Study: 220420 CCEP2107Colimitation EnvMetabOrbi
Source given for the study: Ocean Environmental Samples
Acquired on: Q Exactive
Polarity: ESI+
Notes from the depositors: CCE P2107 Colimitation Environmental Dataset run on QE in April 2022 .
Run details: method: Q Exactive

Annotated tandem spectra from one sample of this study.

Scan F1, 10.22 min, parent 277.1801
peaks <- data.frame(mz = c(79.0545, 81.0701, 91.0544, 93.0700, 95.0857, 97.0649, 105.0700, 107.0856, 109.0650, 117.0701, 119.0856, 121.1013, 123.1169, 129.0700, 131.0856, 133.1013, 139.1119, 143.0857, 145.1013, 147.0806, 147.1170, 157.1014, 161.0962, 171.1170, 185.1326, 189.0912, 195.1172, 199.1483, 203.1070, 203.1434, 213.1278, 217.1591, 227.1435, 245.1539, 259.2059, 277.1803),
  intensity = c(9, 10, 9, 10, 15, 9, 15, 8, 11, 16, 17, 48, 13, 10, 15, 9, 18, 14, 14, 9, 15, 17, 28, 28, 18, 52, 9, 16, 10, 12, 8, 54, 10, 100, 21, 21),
  ion = c("C6H7+", "C6H9+", "C7H7+", "C7H9+", "C7H11+", "C6H9O+", "C8H9+", "C8H11+", "C7H9O+", "C9H9+", "C9H11+", "C9H13+", "C9H15+", "C10H9+", "C10H11+", "C10H13+", "C9H15O+", "C11H11+", "C11H13+", "C10H11O+", "C11H15+", "C12H13+", "C11H13O+", "C13H15+", "C14H17+", "C12H13O2+", "C15H15+", "C15H19+", "C13H15O2+", "C14H19O+", "C15H17O+", "C15H21O+", "C16H19O+", "C16H21O2+", NA, "C17H25O3+ precursor"))
Annotation: Ion formula C17H25O3+; adduct and structure open. Estimated probability 1.00.

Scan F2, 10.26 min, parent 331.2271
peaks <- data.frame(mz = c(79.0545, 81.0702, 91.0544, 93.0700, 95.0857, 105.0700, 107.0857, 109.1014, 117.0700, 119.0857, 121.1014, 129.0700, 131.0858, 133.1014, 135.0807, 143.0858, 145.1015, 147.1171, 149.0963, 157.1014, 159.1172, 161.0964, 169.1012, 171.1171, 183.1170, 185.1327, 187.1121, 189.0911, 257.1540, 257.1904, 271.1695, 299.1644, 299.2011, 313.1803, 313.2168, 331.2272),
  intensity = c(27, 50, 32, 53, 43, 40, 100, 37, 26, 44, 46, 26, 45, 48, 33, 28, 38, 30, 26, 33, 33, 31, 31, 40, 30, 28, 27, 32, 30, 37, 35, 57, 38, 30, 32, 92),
  ion = c("C6H7+", "C6H9+", "C7H7+", "C7H9+", "C7H11+", "C8H9+", "C8H11+", "C8H13+", "C9H9+", "C9H11+", "C9H13+", "C10H9+", "C10H11+", "C10H13+", "C9H11O+", "C11H11+", "C11H13+", "C11H15+", "C10H13O+", "C12H13+", "C12H15+", "C11H13O+", "C13H13+", "C13H15+", "C14H15+", "C14H17+", "C13H15O+", "C12H13O2+", "C17H21O2+", "C18H25O+", "C18H23O2+", NA, "C20H27O2+", NA, "C21H29O2+", "C21H31O3+ precursor"))
Annotation: Ion formula C21H31O3+; adduct and structure open. Estimated probability 1.00.

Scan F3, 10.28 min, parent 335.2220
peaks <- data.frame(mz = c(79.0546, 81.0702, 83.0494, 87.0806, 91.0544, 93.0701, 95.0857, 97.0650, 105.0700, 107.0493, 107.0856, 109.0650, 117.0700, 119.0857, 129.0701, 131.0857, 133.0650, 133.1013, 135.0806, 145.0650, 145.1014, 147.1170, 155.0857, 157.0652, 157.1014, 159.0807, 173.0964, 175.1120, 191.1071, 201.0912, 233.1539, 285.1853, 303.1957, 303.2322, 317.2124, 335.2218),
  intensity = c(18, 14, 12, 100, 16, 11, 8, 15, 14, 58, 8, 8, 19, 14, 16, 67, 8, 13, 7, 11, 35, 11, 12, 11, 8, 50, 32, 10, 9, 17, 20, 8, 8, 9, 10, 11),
  ion = c("C6H7+", "C6H9+", "C5H7O+", "C5H11O+", "C7H7+", "C7H9+", "C7H11+", "C6H9O+", "C8H9+", "C7H7O+", "C8H11+", "C7H9O+", "C9H9+", "C9H11+", "C10H9+", "C10H11+", "C9H9O+", "C10H13+", "C9H11O+", "C10H9O+", "C11H13+", "C11H15+", "C12H11+", "C11H9O+", "C12H13+", "C11H11O+", "C12H13O+", "C12H15O+", "C12H15O2+", NA, "C15H21O2+", "C19H25O2+", "C19H27O3+", NA, "C20H29O3+", "C20H31O4+ precursor"))
Annotation: Ion formula C20H31O4+; adduct and structure open. Estimated probability 1.00.

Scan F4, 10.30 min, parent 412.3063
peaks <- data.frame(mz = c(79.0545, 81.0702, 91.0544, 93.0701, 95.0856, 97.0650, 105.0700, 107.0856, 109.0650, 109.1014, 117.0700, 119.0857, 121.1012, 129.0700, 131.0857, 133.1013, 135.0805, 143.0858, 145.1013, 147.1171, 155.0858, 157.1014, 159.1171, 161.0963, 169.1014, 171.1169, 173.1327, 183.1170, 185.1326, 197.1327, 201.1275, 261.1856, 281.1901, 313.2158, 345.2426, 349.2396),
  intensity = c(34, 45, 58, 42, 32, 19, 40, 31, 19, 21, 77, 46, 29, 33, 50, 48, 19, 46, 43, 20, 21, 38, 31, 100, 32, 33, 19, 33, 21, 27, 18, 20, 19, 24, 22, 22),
  ion = c("C6H7+", "C6H9+", "C7H7+", "C7H9+", "C7H11+", "C6H9O+", "C8H9+", "C8H11+", "C7H9O+", "C8H13+", "C9H9+", "C9H11+", "C9H13+", "C10H9+", "C10H11+", "C10H13+", "C9H11O+", "C11H11+", "C11H13+", "C11H15+", "C12H11+", "C12H13+", "C12H15+", "C11H13O+", "C13H13+", "C13H15+", "C13H17+", "C14H15+", "C14H17+", "C15H17+", "C14H17O+", NA, "C20H25O+", "C21H29O2+", "C22H33O3+", NA))
Annotation: Ion formula C23H42NO5+; adduct and structure open. Estimated probability 0.97.

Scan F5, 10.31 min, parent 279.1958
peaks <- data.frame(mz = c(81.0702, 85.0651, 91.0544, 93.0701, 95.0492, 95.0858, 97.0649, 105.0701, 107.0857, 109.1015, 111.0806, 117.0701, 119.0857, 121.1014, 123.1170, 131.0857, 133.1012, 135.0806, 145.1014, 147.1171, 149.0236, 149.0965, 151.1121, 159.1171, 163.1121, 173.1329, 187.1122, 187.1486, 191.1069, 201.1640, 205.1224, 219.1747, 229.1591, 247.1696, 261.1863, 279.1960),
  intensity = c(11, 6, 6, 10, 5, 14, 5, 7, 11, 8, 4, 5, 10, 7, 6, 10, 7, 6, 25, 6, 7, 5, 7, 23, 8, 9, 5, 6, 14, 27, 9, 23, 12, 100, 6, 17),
  ion = c("C6H9+", "C5H9O+", "C7H7+", "C7H9+", "C6H7O+", "C7H11+", "C6H9O+", "C8H9+", "C8H11+", "C8H13+", "C7H11O+", NA, "C9H11+", "C9H13+", "C9H15+", "C10H11+", "C10H13+", NA, "C11H13+", "C11H15+", NA, "C10H13O+", "C10H15O+", "C12H15+", "C11H15O+", "C13H17+", NA, "C14H19+", "C12H15O2+", "C15H21+", "C13H17O2+", "C15H23O+", "C16H21O+", "C16H23O2+", NA, "C17H27O3+ precursor"))
Annotation: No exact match. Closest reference: Methyl jasmonate, CCC=CCC1C(=O)CCC1CC(=O)OC ([M+H]+ 225.1485), shifted by +54.0470 (+C4H6). That gives C17H26O3 ([M+H]+). Treat the relationship as a lead only.

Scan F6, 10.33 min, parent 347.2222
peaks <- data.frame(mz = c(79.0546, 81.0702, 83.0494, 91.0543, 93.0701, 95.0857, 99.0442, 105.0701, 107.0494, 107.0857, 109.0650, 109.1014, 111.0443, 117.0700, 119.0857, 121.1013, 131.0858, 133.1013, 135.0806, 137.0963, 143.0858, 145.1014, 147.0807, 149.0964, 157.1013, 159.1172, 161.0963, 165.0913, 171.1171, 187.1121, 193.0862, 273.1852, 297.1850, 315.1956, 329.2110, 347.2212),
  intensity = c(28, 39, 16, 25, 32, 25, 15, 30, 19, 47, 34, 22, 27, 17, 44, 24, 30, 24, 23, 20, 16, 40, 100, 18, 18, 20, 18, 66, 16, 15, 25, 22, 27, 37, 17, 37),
  ion = c("C6H7+", "C6H9+", "C5H7O+", "C7H7+", "C7H9+", "C7H11+", "C5H7O2+", "C8H9+", "C7H7O+", "C8H11+", "C7H9O+", "C8H13+", "C6H7O2+", "C9H9+", "C9H11+", "C9H13+", "C10H11+", "C10H13+", "C9H11O+", NA, "C11H11+", "C11H13+", "C10H11O+", "C10H13O+", "C12H13+", "C12H15+", "C11H13O+", "C10H13O2+", "C13H15+", NA, "C11H13O3+", NA, NA, NA, NA, "C21H31O4+ precursor"))
Annotation: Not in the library, but it fragments like Norethandrolone (CCC1(O)CCC2C3CCC4=CC(=O)CCC4C3CCC21C) offset by +43.9898 = +CO2. Likely C21H30O4, observed as [M+H]+. The link is tentative.

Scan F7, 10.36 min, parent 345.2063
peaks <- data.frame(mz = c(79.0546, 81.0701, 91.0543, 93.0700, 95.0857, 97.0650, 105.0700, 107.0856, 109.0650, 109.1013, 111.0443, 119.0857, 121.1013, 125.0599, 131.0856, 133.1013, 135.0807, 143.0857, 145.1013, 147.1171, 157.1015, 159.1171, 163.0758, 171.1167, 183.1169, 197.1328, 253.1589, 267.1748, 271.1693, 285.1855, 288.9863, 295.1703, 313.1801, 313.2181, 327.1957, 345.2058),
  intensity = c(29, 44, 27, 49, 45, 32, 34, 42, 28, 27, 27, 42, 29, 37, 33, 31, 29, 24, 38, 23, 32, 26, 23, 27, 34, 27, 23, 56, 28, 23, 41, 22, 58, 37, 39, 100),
  ion = c("C6H7+", "C6H9+", "C7H7+", "C7H9+", "C7H11+", "C6H9O+", "C8H9+", "C8H11+", "C7H9O+", "C8H13+", "C6H7O2+", "C9H11+", "C9H13+", "C7H9O2+", "C10H11+", "C10H13+", "C9H11O+", "C11H11+", "C11H13+", "C11H15+", "C12H13+", "C12H15+", "C10H11O2+", "C13H15+", "C14H15+", "C15H17+", "C18H21O+", "C19H23O+", "C18H23O2+", "C19H25O2+", NA, "C20H23O2+", "C20H25O3+", NA, "C21H27O3+", "C21H29O4+ precursor"))
Annotation: Ion formula C21H29O4+; adduct and structure open. Estimated probability 1.00.

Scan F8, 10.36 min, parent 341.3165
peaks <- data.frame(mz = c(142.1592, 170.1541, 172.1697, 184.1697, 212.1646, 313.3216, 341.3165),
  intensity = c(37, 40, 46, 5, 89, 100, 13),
  ion = c("C9H20N+", "C10H20NO+", "C10H22NO+", "C11H22NO+", "C12H22NO2+", "C19H41N2O+", "C20H41N2O2+ precursor"))
Annotation: Ion C20H41N2O2+, likely [M+H]+ of C20H40N2O2; structure open. Estimated probability 0.99.

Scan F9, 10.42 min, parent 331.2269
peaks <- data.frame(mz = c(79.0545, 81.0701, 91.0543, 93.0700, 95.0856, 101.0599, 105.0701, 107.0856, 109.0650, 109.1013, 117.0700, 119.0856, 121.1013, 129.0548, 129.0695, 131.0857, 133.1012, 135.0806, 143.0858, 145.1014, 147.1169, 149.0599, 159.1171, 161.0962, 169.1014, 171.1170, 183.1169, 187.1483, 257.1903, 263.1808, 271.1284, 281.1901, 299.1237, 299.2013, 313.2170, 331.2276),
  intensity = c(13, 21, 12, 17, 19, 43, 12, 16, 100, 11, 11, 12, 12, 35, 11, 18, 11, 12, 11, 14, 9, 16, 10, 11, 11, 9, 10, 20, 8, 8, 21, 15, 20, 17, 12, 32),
  ion = c("C6H7+", "C6H9+", "C7H7+", "C7H9+", "C7H11+", "C5H9O2+", "C8H9+", "C8H11+", "C7H9O+", "C8H13+", "C9H9+", "C9H11+", "C9H13+", "C6H9O3+", "C10H9+", "C10H11+", "C10H13+", "C9H11O+", "C11H11+", "C11H13+", "C11H15+", "C9H9O2+", "C12H15+", "C11H13O+", "C13H13+", "C13H15+", "C14H15+", "C14H19+", "C18H25O+", "C20H23+", NA, "C20H25O+", NA, "C20H27O2+", "C21H29O2+", "C21H31O3+ precursor"))
Annotation: Ion formula C21H31O3+; adduct and structure open. Estimated probability 1.00.

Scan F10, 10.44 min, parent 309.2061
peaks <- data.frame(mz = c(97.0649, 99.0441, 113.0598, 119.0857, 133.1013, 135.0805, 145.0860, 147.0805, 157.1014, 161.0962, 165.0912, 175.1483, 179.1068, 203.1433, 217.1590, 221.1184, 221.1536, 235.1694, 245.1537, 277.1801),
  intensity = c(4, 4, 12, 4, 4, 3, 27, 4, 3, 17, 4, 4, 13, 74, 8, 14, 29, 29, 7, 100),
  ion = c(NA, NA, "C6H9O2+", "C9H11+", "C10H13+", NA, "C7H13O3+", "C10H11O+", NA, "C11H13O+", NA, NA, "C11H15O2+", "C14H19O+", "C15H21O+", "C13H17O3+", "C14H21O2+", "C15H23O2+", "C16H21O2+", "C17H25O3+"))
Annotation: Ion formula C18H29O4+; adduct and structure open. Estimated probability 0.97.

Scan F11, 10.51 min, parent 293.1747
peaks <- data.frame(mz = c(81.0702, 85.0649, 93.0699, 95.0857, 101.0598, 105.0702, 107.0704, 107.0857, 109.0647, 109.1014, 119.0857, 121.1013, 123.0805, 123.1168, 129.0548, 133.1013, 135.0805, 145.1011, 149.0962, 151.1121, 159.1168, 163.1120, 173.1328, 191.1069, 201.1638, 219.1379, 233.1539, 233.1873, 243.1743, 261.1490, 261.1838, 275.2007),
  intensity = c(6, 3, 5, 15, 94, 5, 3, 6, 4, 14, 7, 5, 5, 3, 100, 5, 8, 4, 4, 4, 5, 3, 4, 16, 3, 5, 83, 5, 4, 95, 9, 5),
  ion = c("C6H9+", NA, "C7H9+", "C7H11+", "C5H9O2+", "C8H9+", NA, "C8H11+", "C7H9O+", "C8H13+", "C9H11+", "C9H13+", "C8H11O+", NA, "C6H9O3+", "C10H13+", "C9H11O+", NA, "C10H13O+", "C10H15O+", "C12H15+", NA, "C13H17+", "C12H15O2+", NA, "C14H19O2+", "C15H21O2+", NA, NA, "C16H21O3+", NA, NA))
Annotation: Ion C17H25O4+, likely [M+H]+ of C17H24O4; structure open. Estimated probability 0.98.
Chance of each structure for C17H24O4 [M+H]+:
  COC(=O)CCCC(=O)c1cc(C(C)C)c(OC)cc1C, p=11%
  methyl 5-(4-ethoxy-2,3,6-trimethylphenyl)-5-oxopentanoate, CCOc1cc(C)c(C(=O)CCCC(=O)OC)c(C)c1C, p=6%
  something else, p=83%

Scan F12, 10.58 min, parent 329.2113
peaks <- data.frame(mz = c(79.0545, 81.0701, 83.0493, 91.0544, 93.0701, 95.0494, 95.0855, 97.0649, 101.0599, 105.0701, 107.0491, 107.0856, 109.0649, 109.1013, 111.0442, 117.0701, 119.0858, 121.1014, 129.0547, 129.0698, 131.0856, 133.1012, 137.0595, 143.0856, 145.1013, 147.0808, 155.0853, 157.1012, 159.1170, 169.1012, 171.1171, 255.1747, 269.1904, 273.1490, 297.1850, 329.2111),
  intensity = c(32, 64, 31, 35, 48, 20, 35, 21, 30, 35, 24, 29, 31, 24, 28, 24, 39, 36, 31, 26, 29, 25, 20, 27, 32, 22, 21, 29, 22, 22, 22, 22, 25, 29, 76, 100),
  ion = c("C6H7+", "C6H9+", "C5H7O+", "C7H7+", "C7H9+", "C6H7O+", "C7H11+", "C6H9O+", "C5H9O2+", "C8H9+", "C7H7O+", "C8H11+", "C7H9O+", "C8H13+", NA, "C9H9+", "C9H11+", "C9H13+", NA, "C10H9+", "C10H11+", "C10H13+", "C8H9O2+", "C11H11+", "C11H13+", "C10H11O+", "C12H11+", "C12H13+", "C12H15+", "C13H13+", "C13H15+", NA, NA, NA, NA, "C21H29O3+ precursor"))
Annotation: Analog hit: dydrogesterone | CC(=O)C1CCC2C3C=CC4=CC(=O)CCC4(C)C3CCC12C | [M+H]+ | delta +15.9949 | +O. That gives C21H28O3 ([M+H]+). The link is tentative.

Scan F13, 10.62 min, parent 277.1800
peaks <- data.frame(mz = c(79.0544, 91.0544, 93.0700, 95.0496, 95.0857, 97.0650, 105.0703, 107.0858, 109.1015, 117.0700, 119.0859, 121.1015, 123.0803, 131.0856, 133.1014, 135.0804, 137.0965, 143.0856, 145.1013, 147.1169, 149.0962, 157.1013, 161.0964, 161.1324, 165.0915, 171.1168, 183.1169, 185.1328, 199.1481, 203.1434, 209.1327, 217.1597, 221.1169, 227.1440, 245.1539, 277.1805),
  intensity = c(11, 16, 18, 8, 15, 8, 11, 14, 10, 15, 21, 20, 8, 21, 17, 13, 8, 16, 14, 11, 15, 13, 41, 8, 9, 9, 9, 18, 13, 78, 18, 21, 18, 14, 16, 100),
  ion = c("C6H7+", "C7H7+", "C7H9+", "C6H7O+", "C7H11+", "C6H9O+", "C8H9+", "C8H11+", "C8H13+", "C9H9+", "C9H11+", "C9H13+", "C8H11O+", "C10H11+", "C10H13+", "C9H11O+", "C9H13O+", "C11H11+", "C11H13+", "C11H15+", "C10H13O+", "C12H13+", "C11H13O+", "C12H17+", "C10H13O2+", "C13H15+", "C14H15+", "C14H17+", "C15H19+", "C14H19O+", "C16H17+", "C15H21O+", "C13H17O3+", "C16H19O+", "C16H21O2+", "C17H25O3+ precursor"))
Annotation: Ion formula C17H25O3+; adduct and structure open. Estimated probability 1.00.

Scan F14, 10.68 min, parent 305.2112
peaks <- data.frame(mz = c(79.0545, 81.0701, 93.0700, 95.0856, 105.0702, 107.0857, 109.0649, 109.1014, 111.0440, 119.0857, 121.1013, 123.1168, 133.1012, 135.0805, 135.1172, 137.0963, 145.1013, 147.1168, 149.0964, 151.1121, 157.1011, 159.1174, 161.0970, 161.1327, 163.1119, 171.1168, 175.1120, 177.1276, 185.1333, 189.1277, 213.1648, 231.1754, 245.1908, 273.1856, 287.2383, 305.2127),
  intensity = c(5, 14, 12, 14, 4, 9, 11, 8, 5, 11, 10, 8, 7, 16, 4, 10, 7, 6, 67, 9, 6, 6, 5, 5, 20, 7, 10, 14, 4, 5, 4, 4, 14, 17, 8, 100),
  ion = c("C6H7+", "C6H9+", "C7H9+", "C7H11+", "C8H9+", "C8H11+", "C7H9O+", "C8H13+", "C6H7O2+", "C9H11+", "C9H13+", "C9H15+", "C10H13+", "C9H11O+", "C10H15+", "C9H13O+", "C11H13+", "C11H15+", "C10H13O+", "C10H15O+", "C12H13+", "C12H15+", "C11H13O+", "C12H17+", "C11H15O+", "C13H15+", "C12H15O+", "C12H17O+", "C14H17+", NA, "C16H21+", "C16H23O+", NA, NA, NA, "C19H29O3+ precursor"))
Annotation: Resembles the [M+H]+ spectrum of Norethandrolone (CCC1(O)CCC2C3CCC4=CC(=O)CCC4C3CCC21C, m/z 303.2319); the precursor differs by +O -CH2. So [M+H]+ of C19H28O3. Treat the relationship as a lead only.

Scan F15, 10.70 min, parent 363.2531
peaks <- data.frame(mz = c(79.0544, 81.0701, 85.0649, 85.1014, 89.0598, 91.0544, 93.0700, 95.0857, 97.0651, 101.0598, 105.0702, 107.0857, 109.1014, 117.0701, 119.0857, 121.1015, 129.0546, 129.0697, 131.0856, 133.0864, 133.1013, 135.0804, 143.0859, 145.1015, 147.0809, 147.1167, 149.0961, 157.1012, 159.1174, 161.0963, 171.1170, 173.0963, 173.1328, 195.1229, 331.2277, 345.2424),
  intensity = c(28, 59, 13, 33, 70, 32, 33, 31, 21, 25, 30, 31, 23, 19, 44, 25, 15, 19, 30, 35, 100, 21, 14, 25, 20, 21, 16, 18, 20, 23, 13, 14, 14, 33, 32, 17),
  ion = c("C6H7+", "C6H9+", "C5H9O+", "C6H13+", NA, "C7H7+", "C7H9+", "C7H11+", "C6H9O+", "C5H9O2+", "C8H9+", "C8H11+", "C8H13+", "C9H9+", "C9H11+", "C9H13+", "C6H9O3+", "C10H9+", "C10H11+", NA, "C10H13+", "C9H11O+", "C11H11+", "C11H13+", "C10H11O+", "C11H15+", "C10H13O+", "C12H13+", "C12H15+", "C11H13O+", "C13H15+", "C12H13O+", "C13H17+", NA, "C21H31O3+", "C22H33O3+"))
Annotation: Ion C22H35O4+, likely [M+H]+ of C22H34O4; structure open. Estimated probability 0.94.

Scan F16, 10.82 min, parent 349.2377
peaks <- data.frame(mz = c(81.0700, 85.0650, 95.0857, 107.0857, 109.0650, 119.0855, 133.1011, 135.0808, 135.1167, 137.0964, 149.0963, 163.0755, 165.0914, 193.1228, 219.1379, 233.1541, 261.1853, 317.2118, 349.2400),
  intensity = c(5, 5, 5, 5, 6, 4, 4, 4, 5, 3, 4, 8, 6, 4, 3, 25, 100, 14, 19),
  ion = c("C6H9+", "C5H9O+", "C7H11+", "C8H11+", "C7H9O+", NA, NA, "C9H11O+", "C10H15+", NA, NA, "C10H11O2+", "C10H13O2+", NA, NA, "C15H21O2+", "C17H25O2+", "C20H29O3+", "C21H33O4+ precursor"))
Annotation: Ion formula C21H33O4+; adduct and structure open. Estimated probability 1.00.

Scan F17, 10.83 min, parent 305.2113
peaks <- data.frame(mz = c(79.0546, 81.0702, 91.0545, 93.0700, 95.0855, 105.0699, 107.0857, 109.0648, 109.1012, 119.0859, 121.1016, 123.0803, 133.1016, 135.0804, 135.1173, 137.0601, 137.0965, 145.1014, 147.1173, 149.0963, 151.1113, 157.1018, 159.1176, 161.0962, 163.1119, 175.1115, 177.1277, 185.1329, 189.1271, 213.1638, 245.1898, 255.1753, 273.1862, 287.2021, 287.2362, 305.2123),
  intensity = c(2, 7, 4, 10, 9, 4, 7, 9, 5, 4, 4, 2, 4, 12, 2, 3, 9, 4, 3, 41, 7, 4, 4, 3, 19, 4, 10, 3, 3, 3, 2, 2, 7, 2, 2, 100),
  ion = c("C6H7+", "C6H9+", "C7H7+", "C7H9+", "C7H11+", "C8H9+", "C8H11+", "C7H9O+", "C8H13+", "C9H11+", "C9H13+", "C8H11O+", "C10H13+", "C9H11O+", "C10H15+", NA, "C9H13O+", "C11H13+", "C11H15+", "C10H13O+", "C10H15O+", NA, "C12H15+", "C11H13O+", "C11H15O+", "C12H15O+", "C12H17O+", "C14H17+", "C13H17O+", "C16H21+", "C17H25O+", NA, NA, NA, NA, "C19H29O3+ precursor"))
Annotation: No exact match. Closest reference: FA 18:3;O ([M+H-H2O]+ 277.2162), shifted by +27.9949 (+CO). That gives C19H29O3+. Treat the relationship as a lead only.

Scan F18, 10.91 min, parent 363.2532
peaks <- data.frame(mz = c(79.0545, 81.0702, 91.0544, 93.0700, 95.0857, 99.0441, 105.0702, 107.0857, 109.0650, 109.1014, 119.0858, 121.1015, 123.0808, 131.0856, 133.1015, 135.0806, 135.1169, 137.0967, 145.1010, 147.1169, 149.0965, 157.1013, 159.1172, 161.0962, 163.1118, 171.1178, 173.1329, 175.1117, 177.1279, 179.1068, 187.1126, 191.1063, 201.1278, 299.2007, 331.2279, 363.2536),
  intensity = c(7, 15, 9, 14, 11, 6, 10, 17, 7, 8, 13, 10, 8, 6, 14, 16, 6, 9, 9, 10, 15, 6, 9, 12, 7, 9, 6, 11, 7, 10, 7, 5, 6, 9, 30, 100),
  ion = c("C6H7+", "C6H9+", "C7H7+", "C7H9+", "C7H11+", "C5H7O2+", "C8H9+", "C8H11+", "C7H9O+", "C8H13+", "C9H11+", "C9H13+", "C8H11O+", "C10H11+", "C10H13+", "C9H11O+", "C10H15+", "C9H13O+", "C11H13+", "C11H15+", "C10H13O+", "C12H13+", "C12H15+", "C11H13O+", "C11H15O+", "C13H15+", "C13H17+", "C12H15O+", "C12H17O+", "C11H15O2+", "C13H15O+", "C12H15O2+", "C14H17O+", "C20H27O2+", "C21H31O3+", "C22H35O4+ precursor"))
Annotation: Ion formula C22H35O4+; adduct and structure open. Estimated probability 1.00.
